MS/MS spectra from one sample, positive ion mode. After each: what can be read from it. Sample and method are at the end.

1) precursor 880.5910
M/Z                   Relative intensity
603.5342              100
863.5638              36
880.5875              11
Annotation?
phosphatidylinositol; PI 36:2; C45H83O13P; [M+NH4]+.
Annotated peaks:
880.5875 precursor
863.5638 C45H84O13P+ (loss of NH3)
603.5342 C39H71O4+

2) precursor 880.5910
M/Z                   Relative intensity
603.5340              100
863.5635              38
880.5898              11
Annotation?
Lipid: PI 36:2 (C45H83O13P, [M+NH4]+).
Annotated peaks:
880.5898 precursor
863.5635 C45H84O13P+ (loss of NH3)
603.5340 C39H71O4+

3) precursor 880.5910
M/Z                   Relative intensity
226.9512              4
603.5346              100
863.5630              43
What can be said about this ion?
PI 36:2, C45H83O13P, [M+NH4]+; phosphatidylinositol by its class-specific fragments. Sum composition; the individual chains are not resolved.
Annotated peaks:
863.5630 C45H84O13P+ (loss of NH3)
603.5346 C39H71O4+

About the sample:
Mass spectrometer: Q Exactive
Preparation in this study: Q Exactive LC-MS/MS of sphingolipid standards and a Bacteroides extract at stepped collision energies of 10 to 50.
Method: MS/MS collision energy 10
Material: 18:1 phosphatidylinositol standard
Run type: standard
Project: Analysis of sphingolipids produced by commensal Bacteroides
Tags: sphingolipids, bacteria, Bacteroides, microbiome, ceramides
Accession: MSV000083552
